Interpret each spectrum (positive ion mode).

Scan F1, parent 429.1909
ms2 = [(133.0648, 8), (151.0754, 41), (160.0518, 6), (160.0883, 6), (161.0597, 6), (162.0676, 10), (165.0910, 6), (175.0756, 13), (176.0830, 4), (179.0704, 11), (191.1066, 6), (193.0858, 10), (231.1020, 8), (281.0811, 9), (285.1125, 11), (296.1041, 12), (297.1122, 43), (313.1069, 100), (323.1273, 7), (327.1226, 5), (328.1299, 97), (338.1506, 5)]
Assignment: Ion formula probably C24H29O7+. Confidence 0.90. Eluted at 7.4 min.
Annotated peaks: m/z 328.1299 C19H20O5+• | m/z 327.1226 C19H19O5+ | m/z 323.1273 C20H19O4+ | m/z 313.1069 C18H17O5+ | m/z 297.1122 C18H17O4+ | m/z 296.1041 C18H16O4+• | m/z 285.1125 C17H17O4+ | m/z 281.0811 C17H13O4+ | m/z 231.1020 C14H15O3+ | m/z 193.0858 C11H13O3+ | m/z 191.1066 C12H15O2+ | m/z 179.0704 C10H11O3+ | m/z 175.0756 C11H11O2+ | m/z 165.0910 C10H13O2+ | m/z 161.0597 C10H9O2+ | m/z 151.0754 C9H11O2+ | m/z 133.0648 C9H9O+

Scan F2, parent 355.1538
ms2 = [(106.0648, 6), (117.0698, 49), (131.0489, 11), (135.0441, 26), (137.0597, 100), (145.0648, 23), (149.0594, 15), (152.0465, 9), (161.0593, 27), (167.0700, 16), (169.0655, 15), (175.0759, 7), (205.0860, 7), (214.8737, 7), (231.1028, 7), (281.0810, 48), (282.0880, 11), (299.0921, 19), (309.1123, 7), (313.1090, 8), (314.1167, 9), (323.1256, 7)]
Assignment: Composition C21H23O5+; not identified further. Confidence 0.96. Eluted at 6.7 min.
Annotated peaks: m/z 309.1123 C19H17O4+ (C2H6O lost) | m/z 282.0880 C17H14O4+• | m/z 281.0810 C17H13O4+ (C4H10O lost) | m/z 205.0860 C12H13O3+ | m/z 175.0759 C11H11O2+ | m/z 169.0655 C12H9O+ | m/z 167.0700 C9H11O3+ | m/z 161.0593 C10H9O2+ | m/z 149.0594 C9H9O2+ | m/z 145.0648 C10H9O+ | m/z 137.0597 C8H9O2+ | m/z 135.0441 C8H7O2+ | m/z 131.0489 C9H7O+ | m/z 117.0698 C9H9+

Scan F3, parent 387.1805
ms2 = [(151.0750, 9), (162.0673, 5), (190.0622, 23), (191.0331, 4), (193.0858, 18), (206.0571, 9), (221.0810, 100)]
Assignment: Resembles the [M+H]+ spectrum of MD2-IN-1 (COc1ccc(C(=O)C=Cc2cc(OC)c(OC)c(OC)c2)cc1OC, m/z 359.1489); the precursor differs by +C2H4. Likely C22H26O6, observed as [M+H]+. Treat the relationship as a lead only. Eluted at 7.4 min.
Annotated peaks: m/z 221.0810 C12H13O4+ | m/z 193.0858 C11H13O3+ | m/z 191.0331 C10H7O4+ | m/z 190.0622 C11H10O3+• | m/z 151.0750 C9H11O2+

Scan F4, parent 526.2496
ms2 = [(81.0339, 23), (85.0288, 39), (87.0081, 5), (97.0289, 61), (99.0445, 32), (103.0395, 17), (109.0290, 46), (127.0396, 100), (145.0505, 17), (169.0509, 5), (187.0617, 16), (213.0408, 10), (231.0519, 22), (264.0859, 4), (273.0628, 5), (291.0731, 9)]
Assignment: Composition C22H40NO13+; not identified further. Confidence 1.00. Eluted at 7.4 min.
Annotated peaks: m/z 264.0859 C13H14NO5+ | m/z 231.0519 C12H9NO4+• | m/z 213.0408 C12H7NO3+• | m/z 187.0617 C11H9NO2+• | m/z 127.0396 C6H7O3+ | m/z 109.0290 C6H5O2+ | m/z 103.0395 C4H7O3+ | m/z 99.0445 C5H7O2+ | m/z 97.0289 C5H5O2+ | m/z 87.0081 C3H3O3+ | m/z 85.0288 C4H5O2+ | m/z 81.0339 C5H5O+

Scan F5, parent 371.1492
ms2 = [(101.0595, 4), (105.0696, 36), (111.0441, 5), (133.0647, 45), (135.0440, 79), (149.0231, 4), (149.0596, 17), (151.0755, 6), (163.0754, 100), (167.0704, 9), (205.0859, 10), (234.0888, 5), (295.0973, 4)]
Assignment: Composition C21H23O6+; not identified further. Confidence 0.93. Eluted at 7.5 min.
Annotated peaks: m/z 205.0859 C12H13O3+ | m/z 167.0704 C9H11O3+ | m/z 163.0754 C10H11O2+ | m/z 151.0755 C9H11O2+ | m/z 149.0596 C9H9O2+ | m/z 149.0231 C8H5O3+ | m/z 135.0440 C8H7O2+ | m/z 133.0647 C9H9O+ | m/z 111.0441 C6H7O2+ | m/z 105.0696 C8H9+ | m/z 101.0595 C5H9O2+

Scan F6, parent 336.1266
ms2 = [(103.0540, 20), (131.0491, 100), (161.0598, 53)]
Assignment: Composition C17H22NO4S+; not identified further. Class: Benzodioxoles. Confidence 0.94. Eluted at 7.4 min.
Annotated peaks: m/z 161.0598 C10H9O2+ | m/z 131.0491 C9H7O+ | m/z 103.0540 C8H7+

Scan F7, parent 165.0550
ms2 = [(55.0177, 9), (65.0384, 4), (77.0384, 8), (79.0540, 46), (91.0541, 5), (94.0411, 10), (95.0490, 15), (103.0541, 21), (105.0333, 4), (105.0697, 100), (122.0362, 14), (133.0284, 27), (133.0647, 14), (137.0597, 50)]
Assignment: Composition C9H9O3+; not identified further. Confidence 1.00. Eluted at 6.9 min.
Annotated peaks: m/z 137.0597 C8H9O2+ (CO lost) | m/z 133.0284 C8H5O2+ (CH4O lost) | m/z 122.0362 C7H6O2+• | m/z 105.0333 C7H5O+ (C2H4O2 lost) | m/z 103.0541 C8H7+ (CH2O3 lost) | m/z 95.0490 C6H7O+ (C3H2O2 lost) | m/z 94.0411 C6H6O+• | m/z 91.0541 C7H7+ (C2H2O3 lost) | m/z 79.0540 C6H7+ (C3H2O3 lost) | m/z 77.0384 C6H5+ (C3H4O3 lost) | m/z 65.0384 C5H5+ | m/z 55.0177 C3H3O+

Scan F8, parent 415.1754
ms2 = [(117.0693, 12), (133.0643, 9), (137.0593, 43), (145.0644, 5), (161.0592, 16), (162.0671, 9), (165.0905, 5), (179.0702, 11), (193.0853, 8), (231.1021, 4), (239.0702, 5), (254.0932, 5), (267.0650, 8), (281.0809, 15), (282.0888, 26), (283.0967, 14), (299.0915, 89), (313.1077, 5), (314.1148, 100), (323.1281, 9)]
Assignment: Composition C23H27O7+; not identified further. Confidence 0.99. Eluted at 6.8 min.
Annotated peaks: m/z 323.1281 C20H19O4+ (C3H8O3 lost) | m/z 314.1148 C18H18O5+• | m/z 313.1077 C18H17O5+ | m/z 299.0915 C17H15O5+ | m/z 283.0967 C17H15O4+ | m/z 282.0888 C17H14O4+• | m/z 281.0809 C17H13O4+ | m/z 267.0650 C16H11O4+ | m/z 239.0702 C15H11O3+ | m/z 231.1021 C14H15O3+ | m/z 193.0853 C11H13O3+ | m/z 179.0702 C10H11O3+ | m/z 165.0905 C10H13O2+ | m/z 161.0592 C10H9O2+ | m/z 145.0644 C10H9O+ | m/z 137.0593 C8H9O2+ | m/z 133.0643 C9H9O+ | m/z 117.0693 C9H9+

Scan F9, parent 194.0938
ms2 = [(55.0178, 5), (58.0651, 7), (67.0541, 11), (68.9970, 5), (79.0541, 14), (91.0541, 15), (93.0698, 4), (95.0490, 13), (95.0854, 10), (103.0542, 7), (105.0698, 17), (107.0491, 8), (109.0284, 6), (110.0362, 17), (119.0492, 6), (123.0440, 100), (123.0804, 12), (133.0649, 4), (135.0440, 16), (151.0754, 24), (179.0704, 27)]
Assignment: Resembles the [M]+ spectrum of alpha-Asarone (CC=Cc1cc(OC)c(OC)cc1OC, m/z 208.1094); the precursor differs by -CH2. Ion formula C11H14O3+. The scaffold is a hypothesis. Eluted at 7.2 min.
Annotated peaks: m/z 179.0704 C10H11O3+ (CH3 lost) | m/z 151.0754 C9H11O2+ (C2H3O lost) | m/z 135.0440 C8H7O2+ (C3H7O lost) | m/z 133.0649 C9H9O+ (C2H5O2 lost) | m/z 123.0440 C7H7O2+ (C4H7O lost) | m/z 119.0492 C8H7O+ (C3H7O2 lost) | m/z 110.0362 C6H6O2+• | m/z 107.0491 C7H7O+ (C4H7O2 lost) | m/z 105.0698 C8H9+ (C3H5O3 lost) | m/z 103.0542 C8H7+ (C3H7O3 lost) | m/z 95.0490 C6H7O+ (C5H7O2 lost) | m/z 91.0541 C7H7+ | m/z 79.0541 C6H7+ | m/z 68.9970 C3HO2+ | m/z 67.0541 C5H7+ | m/z 55.0178 C3H3O+

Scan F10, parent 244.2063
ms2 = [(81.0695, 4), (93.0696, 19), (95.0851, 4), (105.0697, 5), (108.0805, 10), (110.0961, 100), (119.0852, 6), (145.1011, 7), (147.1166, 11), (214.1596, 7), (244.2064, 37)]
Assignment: Composition C17H26N+; not identified further. Confidence 0.97. Eluted at 6.8 min.
Annotated peaks: m/z 244.2064 C17H26N+ (precursor) | m/z 214.1596 C15H20N+ (C2H6 lost) | m/z 147.1166 C11H15+ (C6H11N lost) | m/z 145.1011 C11H13+ (C6H13N lost) | m/z 119.0852 C9H11+ | m/z 110.0961 C7H12N+ | m/z 108.0805 C7H10N+ | m/z 105.0697 C8H9+ | m/z 95.0851 C7H11+ | m/z 93.0696 C7H9+ | m/z 81.0695 C6H9+

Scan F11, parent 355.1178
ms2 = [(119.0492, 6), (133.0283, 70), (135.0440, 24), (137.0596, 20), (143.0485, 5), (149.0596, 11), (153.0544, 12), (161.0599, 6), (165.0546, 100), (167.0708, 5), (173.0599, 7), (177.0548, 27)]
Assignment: Ion C20H19O6+, likely [M+H]+ of C20H18O6; structure open. Confidence 0.71. Eluted at 7.5 min.
Annotated peaks: m/z 177.0548 C10H9O3+ | m/z 173.0599 C11H9O2+ | m/z 167.0708 C9H11O3+ | m/z 165.0546 C9H9O3+ | m/z 161.0599 C10H9O2+ | m/z 153.0544 C8H9O3+ | m/z 149.0596 C9H9O2+ | m/z 143.0485 C10H7O+ | m/z 137.0596 C8H9O2+ | m/z 135.0440 C8H7O2+ | m/z 133.0283 C8H5O2+ | m/z 119.0492 C8H7O+

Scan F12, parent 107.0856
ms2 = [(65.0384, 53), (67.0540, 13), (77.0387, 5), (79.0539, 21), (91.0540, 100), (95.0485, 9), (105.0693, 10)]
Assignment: Composition C8H11+; not identified further. Confidence 1.00. Eluted at 7.2 min.
Annotated peaks: m/z 91.0540 C7H7+ (CH4 lost) | m/z 79.0539 C6H7+ (C2H4 lost) | m/z 77.0387 C6H5+ (C2H6 lost) | m/z 67.0540 C5H7+ (C3H4 lost) | m/z 65.0384 C5H5+ (C3H6 lost)

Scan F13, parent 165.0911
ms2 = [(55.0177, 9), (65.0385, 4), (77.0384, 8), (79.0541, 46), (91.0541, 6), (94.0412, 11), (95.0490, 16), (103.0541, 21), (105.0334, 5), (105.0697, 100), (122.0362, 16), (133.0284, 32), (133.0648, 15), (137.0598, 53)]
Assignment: Composition C10H13O2+; not identified further. Class: Phenols. Confidence 1.00. Eluted at 6.9 min.
Annotated peaks: m/z 137.0598 C8H9O2+ (C2H4 lost) | m/z 133.0648 C9H9O+ (CH4O lost) | m/z 122.0362 C7H6O2+• | m/z 105.0697 C8H9+ (C2H4O2 lost) | m/z 105.0334 C7H5O+ (C3H8O lost) | m/z 103.0541 C8H7+ (C2H6O2 lost) | m/z 95.0490 C6H7O+ (C4H6O lost) | m/z 94.0412 C6H6O+• | m/z 91.0541 C7H7+ (C3H6O2 lost) | m/z 79.0541 C6H7+ (C4H6O2 lost) | m/z 77.0384 C6H5+ (C4H8O2 lost) | m/z 65.0385 C5H5+ | m/z 55.0177 C3H3O+

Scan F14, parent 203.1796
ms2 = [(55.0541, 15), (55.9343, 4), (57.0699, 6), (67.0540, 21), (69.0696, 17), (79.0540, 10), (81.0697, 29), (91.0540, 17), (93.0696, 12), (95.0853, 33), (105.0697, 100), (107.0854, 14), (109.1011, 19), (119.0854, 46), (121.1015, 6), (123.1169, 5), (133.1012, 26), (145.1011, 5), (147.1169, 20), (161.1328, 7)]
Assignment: Composition C15H23+; not identified further. Confidence 1.00. Eluted at 7.1 min.
Annotated peaks: m/z 161.1328 C12H17+ (C3H6 lost) | m/z 147.1169 C11H15+ (C4H8 lost) | m/z 145.1011 C11H13+ (C4H10 lost) | m/z 133.1012 C10H13+ (C5H10 lost) | m/z 123.1169 C9H15+ (C6H8 lost) | m/z 121.1015 C9H13+ (C6H10 lost) | m/z 119.0854 C9H11+ (C6H12 lost) | m/z 109.1011 C8H13+ (C7H10 lost) | m/z 107.0854 C8H11+ (C7H12 lost) | m/z 105.0697 C8H9+ (C7H14 lost) | m/z 95.0853 C7H11+ | m/z 93.0696 C7H9+ | m/z 91.0540 C7H7+ | m/z 81.0697 C6H9+ | m/z 79.0540 C6H7+ | m/z 69.0696 C5H9+ | m/z 67.0540 C5H7+ | m/z 57.0699 C4H9+ | m/z 55.0541 C4H7+

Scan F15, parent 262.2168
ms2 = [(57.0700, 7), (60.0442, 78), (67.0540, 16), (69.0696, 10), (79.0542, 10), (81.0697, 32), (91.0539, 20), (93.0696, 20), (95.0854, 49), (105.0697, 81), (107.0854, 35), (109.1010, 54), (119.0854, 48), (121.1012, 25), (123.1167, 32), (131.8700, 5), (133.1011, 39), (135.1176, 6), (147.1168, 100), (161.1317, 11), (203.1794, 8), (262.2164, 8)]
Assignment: Composition C17H28NO+; not identified further. Confidence 0.99. Eluted at 7.4 min.
Annotated peaks: m/z 262.2164 C17H28NO+ (precursor) | m/z 203.1794 C15H23+ (C2H5NO lost) | m/z 161.1317 C12H17+ | m/z 147.1168 C11H15+ | m/z 133.1011 C10H13+ | m/z 123.1167 C9H15+ | m/z 121.1012 C9H13+ | m/z 119.0854 C9H11+ | m/z 109.1010 C8H13+ | m/z 107.0854 C8H11+ | m/z 105.0697 C8H9+ | m/z 95.0854 C7H11+ | m/z 93.0696 C7H9+ | m/z 91.0539 C7H7+ | m/z 81.0697 C6H9+ | m/z 79.0542 C6H7+ | m/z 69.0696 C5H9+ | m/z 67.0540 C5H7+ | m/z 60.0442 C2H6NO+ | m/z 57.0700 C4H9+

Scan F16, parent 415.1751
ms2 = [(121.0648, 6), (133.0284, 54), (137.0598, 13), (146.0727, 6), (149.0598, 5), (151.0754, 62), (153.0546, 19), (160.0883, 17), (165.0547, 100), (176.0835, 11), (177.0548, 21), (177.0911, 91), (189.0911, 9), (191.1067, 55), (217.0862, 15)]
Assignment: Composition C23H27O7+; not identified further. Confidence 0.97. Eluted at 7.4 min.
Annotated peaks: m/z 217.0862 C13H13O3+ | m/z 191.1067 C12H15O2+ | m/z 189.0911 C12H13O2+ | m/z 177.0911 C11H13O2+ | m/z 177.0548 C10H9O3+ | m/z 176.0835 C11H12O2+• | m/z 165.0547 C9H9O3+ | m/z 160.0883 C11H12O+• | m/z 153.0546 C8H9O3+ | m/z 151.0754 C9H11O2+ | m/z 149.0598 C9H9O2+ | m/z 137.0598 C8H9O2+ | m/z 133.0284 C8H5O2+ | m/z 121.0648 C8H9O+

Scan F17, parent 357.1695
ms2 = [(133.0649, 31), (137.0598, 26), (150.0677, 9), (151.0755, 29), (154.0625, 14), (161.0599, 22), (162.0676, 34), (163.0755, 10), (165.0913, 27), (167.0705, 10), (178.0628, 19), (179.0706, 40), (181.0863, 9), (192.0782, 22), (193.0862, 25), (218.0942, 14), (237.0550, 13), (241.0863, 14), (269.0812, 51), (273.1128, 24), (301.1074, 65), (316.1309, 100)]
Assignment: Composition C21H25O5+; not identified further. Confidence 1.00. Eluted at 6.9 min.
Annotated peaks: m/z 316.1309 C18H20O5+• | m/z 301.1074 C17H17O5+ (C4H8 lost) | m/z 269.0812 C16H13O4+ (C5H12O lost) | m/z 241.0863 C15H13O3+ | m/z 218.0942 C13H14O3+• | m/z 193.0862 C11H13O3+ | m/z 192.0782 C11H12O3+• | m/z 181.0863 C10H13O3+ | m/z 179.0706 C10H11O3+ | m/z 178.0628 C10H10O3+• | m/z 167.0705 C9H11O3+ | m/z 165.0913 C10H13O2+ | m/z 163.0755 C10H11O2+ | m/z 162.0676 C10H10O2+• | m/z 161.0599 C10H9O2+ | m/z 154.0625 C8H10O3+• | m/z 151.0755 C9H11O2+ | m/z 137.0598 C8H9O2+ | m/z 133.0649 C9H9O+

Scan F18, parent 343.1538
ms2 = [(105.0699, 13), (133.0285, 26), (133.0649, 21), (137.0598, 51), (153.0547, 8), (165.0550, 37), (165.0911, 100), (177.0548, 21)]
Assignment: Composition C20H23O5+; not identified further. Confidence 0.99. Eluted at 6.9 min.
Annotated peaks: m/z 177.0548 C10H9O3+ | m/z 165.0911 C10H13O2+ | m/z 165.0550 C9H9O3+ | m/z 153.0547 C8H9O3+ | m/z 137.0598 C8H9O2+ | m/z 133.0649 C9H9O+ | m/z 133.0285 C8H5O2+ | m/z 105.0699 C8H9+

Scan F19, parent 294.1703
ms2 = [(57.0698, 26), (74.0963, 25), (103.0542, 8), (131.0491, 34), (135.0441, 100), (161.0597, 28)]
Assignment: Composition C16H24NO4+; not identified further. Class: Benzodioxoles. Confidence 0.99. Eluted at 7.6 min.
Annotated peaks: m/z 161.0597 C10H9O2+ | m/z 135.0441 C8H7O2+ | m/z 131.0491 C9H7O+ | m/z 103.0542 C8H7+ | m/z 74.0963 C4H12N+ | m/z 57.0698 C4H9+

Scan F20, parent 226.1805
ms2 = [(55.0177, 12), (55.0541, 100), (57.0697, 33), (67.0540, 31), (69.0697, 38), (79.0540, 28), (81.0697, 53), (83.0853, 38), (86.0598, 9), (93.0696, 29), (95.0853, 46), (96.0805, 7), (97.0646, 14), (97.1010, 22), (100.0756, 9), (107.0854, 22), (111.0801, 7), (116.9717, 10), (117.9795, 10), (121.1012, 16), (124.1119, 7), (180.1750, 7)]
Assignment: Composition C13H24NO2+; not identified further. Confidence 1.00. Eluted at 7.5 min.
Annotated peaks: m/z 180.1750 C12H22N+ (CH2O2 lost) | m/z 124.1119 C8H14N+ | m/z 121.1012 C9H13+ | m/z 111.0801 C7H11O+ | m/z 107.0854 C8H11+ | m/z 100.0756 C5H10NO+ | m/z 97.1010 C7H13+ | m/z 97.0646 C6H9O+ | m/z 96.0805 C6H10N+ | m/z 95.0853 C7H11+ | m/z 93.0696 C7H9+ | m/z 86.0598 C4H8NO+ | m/z 83.0853 C6H11+ | m/z 81.0697 C6H9+ | m/z 79.0540 C6H7+ | m/z 69.0697 C5H9+ | m/z 67.0540 C5H7+ | m/z 57.0697 C4H9+ | m/z 55.0541 C4H7+ | m/z 55.0177 C3H3O+

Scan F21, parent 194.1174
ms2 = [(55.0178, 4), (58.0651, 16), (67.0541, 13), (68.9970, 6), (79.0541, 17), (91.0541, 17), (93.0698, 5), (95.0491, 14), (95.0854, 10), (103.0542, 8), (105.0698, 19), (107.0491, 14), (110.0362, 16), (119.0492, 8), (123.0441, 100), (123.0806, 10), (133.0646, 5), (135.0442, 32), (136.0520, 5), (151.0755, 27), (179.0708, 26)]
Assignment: Ion C11H16NO2+, likely [M+H]+ of C11H15NO2; structure open. Confidence 0.93. Eluted at 7.2 min.
Annotated peaks: m/z 151.0755 C9H11O2+ (C2H5N lost) | m/z 135.0442 C8H7O2+ (C3H9N lost) | m/z 133.0646 C9H9O+ (C2H7NO lost) | m/z 123.0806 C8H11O+ (C3H5NO lost) | m/z 123.0441 C7H7O2+ (C4H9N lost) | m/z 119.0492 C8H7O+ (C3H9NO lost) | m/z 110.0362 C6H6O2+• | m/z 107.0491 C7H7O+ (C4H9NO lost) | m/z 105.0698 C8H9+ (C3H7NO2 lost) | m/z 103.0542 C8H7+ (C3H9NO2 lost) | m/z 95.0854 C7H11+ (C4H5NO2 lost) | m/z 95.0491 C6H7O+ (C5H9NO lost) | m/z 93.0698 C7H9+ | m/z 91.0541 C7H7+ | m/z 79.0541 C6H7+ | m/z 68.9970 C3HO2+ | m/z 67.0541 C5H7+ | m/z 58.0651 C3H8N+ | m/z 55.0178 C3H3O+
Chance of each structure for C11H15NO2 [M+H]+: 3,4-Methylenedioxy-N-methylamphetamine (MDMA), CNC(C)Cc1ccc2c(c1)OCO2 0.28 | n-methylsalsolinol, CC1c2cc(O)c(O)cc2CCN1C 0.03 | other 0.69

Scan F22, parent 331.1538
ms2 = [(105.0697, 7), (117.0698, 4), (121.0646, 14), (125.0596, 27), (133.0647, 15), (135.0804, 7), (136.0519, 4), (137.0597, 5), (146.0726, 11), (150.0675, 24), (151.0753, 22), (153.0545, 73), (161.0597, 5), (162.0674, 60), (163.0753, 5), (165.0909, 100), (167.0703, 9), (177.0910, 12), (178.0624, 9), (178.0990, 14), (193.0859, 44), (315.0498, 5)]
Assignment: Composition C19H23O5+; not identified further. Confidence 1.00. Eluted at 7.2 min.
Annotated peaks: m/z 193.0859 C11H13O3+ | m/z 178.0990 C11H14O2+• | m/z 177.0910 C11H13O2+ | m/z 167.0703 C9H11O3+ | m/z 165.0909 C10H13O2+ | m/z 163.0753 C10H11O2+ | m/z 162.0674 C10H10O2+• | m/z 161.0597 C10H9O2+ | m/z 153.0545 C8H9O3+ | m/z 151.0753 C9H11O2+ | m/z 150.0675 C9H10O2+• | m/z 146.0726 C10H10O+• | m/z 137.0597 C8H9O2+ | m/z 135.0804 C9H11O+ | m/z 133.0647 C9H9O+ | m/z 125.0596 C7H9O2+ | m/z 121.0646 C8H9O+ | m/z 117.0698 C9H9+ | m/z 105.0697 C8H9+

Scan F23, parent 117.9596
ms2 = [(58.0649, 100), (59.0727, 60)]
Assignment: No annotation. Eluted at 7.2 min.

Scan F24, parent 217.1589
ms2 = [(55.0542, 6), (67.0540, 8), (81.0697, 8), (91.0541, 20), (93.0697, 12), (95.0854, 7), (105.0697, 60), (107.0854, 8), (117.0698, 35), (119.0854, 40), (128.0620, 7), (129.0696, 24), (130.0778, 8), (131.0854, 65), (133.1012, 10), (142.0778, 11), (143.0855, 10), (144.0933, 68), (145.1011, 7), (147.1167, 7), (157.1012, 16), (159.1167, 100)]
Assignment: Composition C15H21O+; not identified further. Confidence 1.00. Eluted at 7.2 min.
Annotated peaks: m/z 159.1167 C12H15+ (C3H6O lost) | m/z 157.1012 C12H13+ (C3H8O lost) | m/z 147.1167 C11H15+ (C4H6O lost) | m/z 145.1011 C11H13+ (C4H8O lost) | m/z 144.0933 C11H12+• | m/z 143.0855 C11H11+ (C4H10O lost) | m/z 142.0778 C11H10+• | m/z 133.1012 C10H13+ (C5H8O lost) | m/z 131.0854 C10H11+ (C5H10O lost) | m/z 129.0696 C10H9+ (C5H12O lost) | m/z 119.0854 C9H11+ (C6H10O lost) | m/z 117.0698 C9H9+ | m/z 107.0854 C8H11+ | m/z 105.0697 C8H9+ | m/z 95.0854 C7H11+ | m/z 93.0697 C7H9+ | m/z 91.0541 C7H7+ | m/z 81.0697 C6H9+ | m/z 67.0540 C5H7+ | m/z 55.0542 C4H7+

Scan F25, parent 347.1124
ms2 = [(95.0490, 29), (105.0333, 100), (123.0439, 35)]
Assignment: Composition C18H19O7+; not identified further. Class: Benzene and substituted derivatives. Confidence 1.00. Eluted at 7.7 min.
Annotated peaks: m/z 123.0439 C7H7O2+ | m/z 105.0333 C7H5O+ | m/z 95.0490 C6H7O+
Chance of each structure: CC(=O)OC1C=CC2OC2(COC(=O)c2ccccc2)C1OC(C)=O as [M+H]+ 0.13 | CC(=O)OC1C=CC(O)C(O)(COC(=O)c2ccccc2)C1OC(C)=O as [M+H-H2O]+ 0.03 | other 0.84

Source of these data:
Source: Piper
Instrument: Orbitrap ID-X
Preparation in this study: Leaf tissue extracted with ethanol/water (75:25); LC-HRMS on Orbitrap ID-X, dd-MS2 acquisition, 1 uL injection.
Run details: method: LC-HRMS Orbitrap ID-X, dd-MS2, 1 uL injection; material: leaf; extract: ethanol/water 75:25
Title: Piper Plants LC-HRMS Screening
MassIVE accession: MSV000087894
